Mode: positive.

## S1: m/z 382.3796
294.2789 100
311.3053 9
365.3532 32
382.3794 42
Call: Likely formula C23H47N3O ([M+H]+, ion C23H48N3O+). Class: Carboximidic acids and derivatives. Estimated probability 0.99. Elutes at 4.4 min.
Annotated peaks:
m/z 382.3794 C23H48N3O+ precursor
m/z 365.3532 C23H45N2O+ loss of NH3
m/z 311.3053 C19H39N2O+ loss of C4H9N
m/z 294.2789 C19H36NO+ loss of C4H12N2

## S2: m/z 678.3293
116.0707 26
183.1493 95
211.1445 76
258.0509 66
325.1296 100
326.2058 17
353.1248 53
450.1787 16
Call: No confident match or formula. Elutes at 4.2 min.

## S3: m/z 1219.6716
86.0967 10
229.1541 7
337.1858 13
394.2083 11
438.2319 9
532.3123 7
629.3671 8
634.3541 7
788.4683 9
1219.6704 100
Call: Unassigned. Elutes at 3.1 min.

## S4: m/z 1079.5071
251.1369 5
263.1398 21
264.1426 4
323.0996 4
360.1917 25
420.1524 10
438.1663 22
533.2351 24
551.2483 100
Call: Unassigned. Elutes at 3.5 min.

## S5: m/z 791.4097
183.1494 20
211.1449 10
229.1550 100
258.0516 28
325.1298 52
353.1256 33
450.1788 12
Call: No annotation. Elutes at 4.6 min.

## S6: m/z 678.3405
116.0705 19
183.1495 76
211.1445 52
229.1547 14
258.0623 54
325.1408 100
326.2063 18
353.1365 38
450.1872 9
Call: Not annotated. Elutes at 3.5 min.

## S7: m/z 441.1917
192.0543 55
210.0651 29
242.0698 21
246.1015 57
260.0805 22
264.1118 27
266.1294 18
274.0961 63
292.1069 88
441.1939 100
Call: Unknown. Elutes at 4.1 min.

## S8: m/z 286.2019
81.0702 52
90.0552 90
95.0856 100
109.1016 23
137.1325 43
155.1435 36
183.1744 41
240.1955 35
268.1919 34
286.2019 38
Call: Composition C15H28NO4+; not identified further. Class: Carboxylic acids and derivatives. Estimated probability 1.00. Elutes at 4.3 min.
Annotated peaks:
m/z 286.2019 C15H28NO4+ precursor
m/z 268.1919 C15H26NO3+ loss of H2O
m/z 240.1955 C14H26NO2+ loss of CH2O2
m/z 183.1744 C12H23O+ loss of C3H5NO3
m/z 155.1435 C10H19O+ loss of C5H9NO3
m/z 137.1325 C10H17+ loss of C5H11NO4
m/z 109.1016 C8H13+ loss of C7H15NO4
m/z 95.0856 C7H11+ loss of C8H17NO4
m/z 90.0552 C3H8NO2+ loss of C12H20O2
m/z 81.0702 C6H9+

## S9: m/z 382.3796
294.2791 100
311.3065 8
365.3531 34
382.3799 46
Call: Likely formula C23H47N3O ([M+H]+, ion C23H48N3O+). Class: Carboximidic acids and derivatives. Estimated probability 0.99. Elutes at 4.7 min.
Annotated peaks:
m/z 382.3799 C23H48N3O+ precursor
m/z 365.3531 C23H45N2O+ loss of NH3
m/z 311.3065 C19H39N2O+ loss of C4H9N
m/z 294.2791 C19H36NO+ loss of C4H12N2

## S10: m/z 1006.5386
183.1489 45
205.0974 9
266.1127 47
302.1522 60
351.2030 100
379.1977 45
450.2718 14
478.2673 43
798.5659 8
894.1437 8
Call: Unknown. Elutes at 3.4 min.

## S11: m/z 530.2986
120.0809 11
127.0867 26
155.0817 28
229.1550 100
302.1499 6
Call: Likely formula C27H39N5O6 ([M+H]+, ion C27H40N5O6+). Class: Polypeptides. Estimated probability 0.97. Elutes at 2.9 min.
Structure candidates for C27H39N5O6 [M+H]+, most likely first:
CCC(C)C(NC(=O)C1CCCN1C(=O)C(Cc1ccccc1)NC(=O)C1CCCN1C(=O)CN)C(=O)O (0.49)
CC(C)CC(NC(=O)C1CCCN1C(=O)C(Cc1ccccc1)NC(=O)C1CCCN1C(=O)CN)C(=O)O (0.21)
not listed (0.30)
Annotated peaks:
m/z 302.1499 C16H20N3O3+
m/z 229.1550 C11H21N2O3+
m/z 155.0817 C7H11N2O2+
m/z 127.0867 C6H11N2O+
m/z 120.0809 C8H10N+

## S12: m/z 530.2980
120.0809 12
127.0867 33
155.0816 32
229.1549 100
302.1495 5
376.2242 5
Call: Likely formula C27H39N5O6 ([M+H]+, ion C27H40N5O6+). Class: Polypeptides. Estimated probability 0.98. Elutes at 2.8 min.
Structure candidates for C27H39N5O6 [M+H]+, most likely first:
CCC(C)C(NC(=O)C1CCCN1C(=O)C(Cc1ccccc1)NC(=O)C1CCCN1C(=O)CN)C(=O)O (0.49)
CC(C)CC(NC(=O)C1CCCN1C(=O)C(Cc1ccccc1)NC(=O)C1CCCN1C(=O)CN)C(=O)O (0.21)
not listed (0.30)
Annotated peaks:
m/z 376.2242 C20H30N3O4+ loss of C7H10N2O2
m/z 302.1495 C16H20N3O3+
m/z 229.1549 C11H21N2O3+
m/z 155.0816 C7H11N2O2+
m/z 127.0867 C6H11N2O+
m/z 120.0809 C8H10N+

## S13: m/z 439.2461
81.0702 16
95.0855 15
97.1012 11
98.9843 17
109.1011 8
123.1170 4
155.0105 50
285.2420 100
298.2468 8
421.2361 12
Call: Composition C20H40O8P+; not identified further. Class: Glycerophospholipids. Estimated probability 0.97. Elutes at 4.7 min.
Annotated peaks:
m/z 421.2361 C20H38O7P+ loss of H2O
m/z 285.2420 C17H33O3+ loss of C3H7O5P
m/z 155.0105 C3H8O5P+
m/z 123.1170 C9H15+
m/z 109.1011 C8H13+
m/z 98.9843 H4O4P+
m/z 97.1012 C7H13+
m/z 95.0855 C7H11+
m/z 81.0702 C6H9+

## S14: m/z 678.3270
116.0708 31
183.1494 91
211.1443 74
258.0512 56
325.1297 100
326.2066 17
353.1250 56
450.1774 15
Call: Not annotated. Elutes at 4.2 min.

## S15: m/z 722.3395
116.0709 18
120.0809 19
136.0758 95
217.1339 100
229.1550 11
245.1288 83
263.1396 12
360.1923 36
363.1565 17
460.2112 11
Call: Likely formula C37H47N5O10 ([M+H]+, ion C37H48N5O10+). Estimated probability 0.97. Elutes at 3.3 min.
Annotated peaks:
m/z 460.2112 C28H30NO5+
m/z 363.1565 C18H23N2O6+
m/z 360.1923 C19H26N3O4+
m/z 263.1396 C14H19N2O3+
m/z 245.1288 C14H17N2O2+
m/z 229.1550 C11H21N2O3+
m/z 217.1339 C13H17N2O+
m/z 136.0758 C8H10NO+
m/z 120.0809 C8H10N+
m/z 116.0709 C5H10NO2+

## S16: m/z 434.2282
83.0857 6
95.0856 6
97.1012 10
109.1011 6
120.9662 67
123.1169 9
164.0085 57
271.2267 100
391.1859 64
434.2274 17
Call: [M+Na]+ of LPE 13:0, C18H38NO7P. Estimated probability 0.94. Elutes at 4.4 min.
Annotated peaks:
m/z 434.2274 C18H38NNaO7P+ precursor
m/z 391.1859 C16H33NaO7P+ loss of C2H5N
m/z 271.2267 C16H31O3+ loss of C2H7NNaO4P
m/z 164.0085 C2H8NNaO4P+
m/z 123.1169 C9H15+
m/z 109.1011 C8H13+
m/z 97.1012 C7H13+
m/z 95.0856 C7H11+
m/z 83.0857 C6H11+

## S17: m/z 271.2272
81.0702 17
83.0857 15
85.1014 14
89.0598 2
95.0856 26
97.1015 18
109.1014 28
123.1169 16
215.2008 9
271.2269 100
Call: Composition C16H31O3+; not identified further. Estimated probability 0.99. Elutes at 4.4 min.
Annotated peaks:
m/z 271.2269 C16H31O3+ precursor
m/z 215.2008 C13H27O2+ loss of C3H4O
m/z 123.1169 C9H15+ loss of C7H16O3
m/z 109.1014 C8H13+ loss of C8H18O3
m/z 97.1015 C7H13+ loss of C9H18O3
m/z 95.0856 C7H11+ loss of C9H20O3
m/z 85.1014 C6H13+ loss of C10H18O3
m/z 83.0857 C6H11+ loss of C10H20O3
m/z 81.0702 C6H9+ loss of C10H22O3

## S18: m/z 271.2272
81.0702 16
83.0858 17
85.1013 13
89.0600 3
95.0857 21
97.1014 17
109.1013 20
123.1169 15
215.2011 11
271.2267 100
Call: Composition C16H31O3+; not identified further. Estimated probability 0.99. Elutes at 4.4 min.
Annotated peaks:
m/z 271.2267 C16H31O3+ precursor
m/z 215.2011 C13H27O2+ loss of C3H4O
m/z 123.1169 C9H15+ loss of C7H16O3
m/z 109.1013 C8H13+ loss of C8H18O3
m/z 97.1014 C7H13+ loss of C9H18O3
m/z 95.0857 C7H11+ loss of C9H20O3
m/z 85.1013 C6H13+ loss of C10H18O3
m/z 83.0858 C6H11+ loss of C10H20O3
m/z 81.0702 C6H9+ loss of C10H22O3

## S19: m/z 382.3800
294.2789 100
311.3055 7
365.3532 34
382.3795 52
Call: Likely formula C23H47N3O ([M+H]+, ion C23H48N3O+). Class: Carboximidic acids and derivatives. Estimated probability 0.99. Elutes at 4.6 min.
Annotated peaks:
m/z 382.3795 C23H48N3O+ precursor
m/z 365.3532 C23H45N2O+ loss of NH3
m/z 311.3055 C19H39N2O+ loss of C4H9N
m/z 294.2789 C19H36NO+ loss of C4H12N2

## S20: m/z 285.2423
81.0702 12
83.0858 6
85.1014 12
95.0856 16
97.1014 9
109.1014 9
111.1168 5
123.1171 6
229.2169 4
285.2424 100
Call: Composition C17H33O3+; not identified further. Estimated probability 1.00. Elutes at 4.8 min.
Annotated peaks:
m/z 285.2424 C17H33O3+ precursor
m/z 229.2169 C14H29O2+ loss of C3H4O
m/z 123.1171 C9H15+ loss of C8H18O3
m/z 111.1168 C8H15+ loss of C9H18O3
m/z 109.1014 C8H13+ loss of C9H20O3
m/z 97.1014 C7H13+ loss of C10H20O3
m/z 95.0856 C7H11+ loss of C10H22O3
m/z 85.1014 C6H13+
m/z 83.0858 C6H11+
m/z 81.0702 C6H9+

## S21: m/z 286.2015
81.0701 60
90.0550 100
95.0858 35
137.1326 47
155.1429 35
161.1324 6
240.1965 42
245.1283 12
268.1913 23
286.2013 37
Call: Composition C15H28NO4+; not identified further. Class: Carboxylic acids and derivatives. Estimated probability 1.00. Elutes at 4.3 min.
Annotated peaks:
m/z 286.2013 C15H28NO4+ precursor
m/z 268.1913 C15H26NO3+ loss of H2O
m/z 240.1965 C14H26NO2+ loss of CH2O2
m/z 161.1324 C12H17+ loss of C3H11NO4
m/z 155.1429 C10H19O+ loss of C5H9NO3
m/z 137.1326 C10H17+ loss of C5H11NO4
m/z 95.0858 C7H11+ loss of C8H17NO4
m/z 90.0550 C3H8NO2+ loss of C12H20O2
m/z 81.0701 C6H9+

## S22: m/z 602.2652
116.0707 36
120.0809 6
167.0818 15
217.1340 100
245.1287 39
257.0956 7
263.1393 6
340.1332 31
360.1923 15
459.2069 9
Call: Likely formula C29H39N5O7S ([M+H]+, ion C29H40N5O7S+). Estimated probability 1.00. Elutes at 3.0 min.
Structure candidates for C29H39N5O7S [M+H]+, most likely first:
CSCCC(NC(=O)C1CCC(=O)N1)C(=O)N1CCCC1C(=O)NC(Cc1ccccc1)C(=O)N1CCCC1C(=O)O (in silico) (0.22)
not listed (0.78)
Annotated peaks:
m/z 459.2069 C23H31N4O4S+ loss of C6H9NO3
m/z 340.1332 C15H22N3O4S+
m/z 263.1393 C14H19N2O3+
m/z 245.1287 C14H17N2O2+
m/z 217.1340 C13H17N2O+
m/z 167.0818 C8H11N2O2+
m/z 120.0809 C8H10N+
m/z 116.0707 C5H10NO2+

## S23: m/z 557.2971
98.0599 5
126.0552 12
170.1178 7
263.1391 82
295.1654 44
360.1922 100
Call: Likely formula C29H40N4O7 ([M+H]+, ion C29H41N4O7+). Estimated probability 0.99. Elutes at 4.1 min.
Annotated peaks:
m/z 360.1922 C19H26N3O4+ loss of C10H15NO3
m/z 295.1654 C15H23N2O4+
m/z 263.1391 C14H19N2O3+
m/z 170.1178 C9H16NO2+
m/z 126.0552 C6H8NO2+
m/z 98.0599 C5H8NO+

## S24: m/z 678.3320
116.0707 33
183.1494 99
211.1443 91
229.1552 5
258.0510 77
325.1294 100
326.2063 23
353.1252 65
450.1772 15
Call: No annotation. Elutes at 4.2 min.

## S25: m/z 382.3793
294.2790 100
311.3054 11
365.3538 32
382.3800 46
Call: Likely formula C23H47N3O ([M+H]+, ion C23H48N3O+). Class: Carboximidic acids and derivatives. Estimated probability 0.99. Elutes at 4.8 min.
Annotated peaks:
m/z 382.3800 C23H48N3O+ precursor
m/z 365.3538 C23H45N2O+ loss of NH3
m/z 311.3054 C19H39N2O+ loss of C4H9N
m/z 294.2790 C19H36NO+ loss of C4H12N2

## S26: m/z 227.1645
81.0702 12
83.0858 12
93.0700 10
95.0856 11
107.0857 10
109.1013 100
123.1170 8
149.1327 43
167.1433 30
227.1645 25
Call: Composition C13H23O3+; not identified further. Estimated probability 0.99. Elutes at 3.2 min.
Annotated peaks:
m/z 227.1645 C13H23O3+ precursor
m/z 167.1433 C11H19O+ loss of C2H4O2
m/z 149.1327 C11H17+ loss of C2H6O3
m/z 123.1170 C9H15+ loss of C4H8O3
m/z 109.1013 C8H13+ loss of C5H10O3
m/z 107.0857 C8H11+ loss of C5H12O3
m/z 95.0856 C7H11+ loss of C6H12O3
m/z 93.0700 C7H9+ loss of C6H14O3
m/z 83.0858 C6H11+ loss of C7H12O3
m/z 81.0702 C6H9+ loss of C7H14O3

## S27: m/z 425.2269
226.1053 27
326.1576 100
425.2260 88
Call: Likely formula C19H34N2O7 ([M+Na]+, ion C19H34N2NaO7+). Estimated probability 0.96. Elutes at 3.8 min.
Structure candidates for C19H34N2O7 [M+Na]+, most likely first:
CC(C)CC(O)C(=O)NC(C)C(=O)OC(C(=O)NC(C(=O)O)C(C)C)C(C)C (0.14)
not listed (0.86)
Annotated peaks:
m/z 425.2260 C19H34N2NaO7+ precursor
m/z 326.1576 C14H25NNaO6+ loss of C5H9NO
m/z 226.1053 C9H17NNaO4+ loss of C10H17NO3

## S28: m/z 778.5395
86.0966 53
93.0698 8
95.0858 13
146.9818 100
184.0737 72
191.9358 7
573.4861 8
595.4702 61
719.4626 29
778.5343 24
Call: Likely formula C42H78NO8P ([M+Na]+, ion C42H78NNaO8P+). Class: Glycerophospholipids. Estimated probability 0.97. Elutes at 4.9 min.
Annotated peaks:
m/z 778.5343 C42H78NNaO8P+ precursor
m/z 719.4626 C39H69NaO8P+ loss of C3H9N
m/z 146.9818 C2H5NaO4P+
m/z 95.0858 C7H11+
m/z 93.0698 C7H9+
m/z 86.0966 C5H12N+

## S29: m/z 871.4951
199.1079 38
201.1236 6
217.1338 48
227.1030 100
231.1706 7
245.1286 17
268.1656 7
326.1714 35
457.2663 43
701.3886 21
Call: Likely formula C43H66N8O11 ([M+H]+, ion C43H67N8O11+). Estimated probability 0.98. Elutes at 3.1 min.
Annotated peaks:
m/z 268.1656 C13H22N3O3+
m/z 245.1286 C14H17N2O2+
m/z 231.1706 C11H23N2O3+
m/z 227.1030 C10H15N2O4+
m/z 217.1338 C13H17N2O+
m/z 201.1236 C9H17N2O3+
m/z 199.1079 C9H15N2O3+

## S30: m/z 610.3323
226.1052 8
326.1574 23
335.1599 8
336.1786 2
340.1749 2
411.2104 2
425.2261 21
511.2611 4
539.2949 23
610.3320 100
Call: Unknown. Elutes at 4.8 min.

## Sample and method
Organism or sample type: Bacillus cereus
MS platform: Q Exactive
Preparation in this study: Solid LB culture, 48 h; LC-MS/MS on a Q Exactive.
Genotype: wild type
Medium: LB agar
Strain: AH187
Time: 48 h
Title: Baccereus
Keywords: Bacillus cereus mutants
Accession: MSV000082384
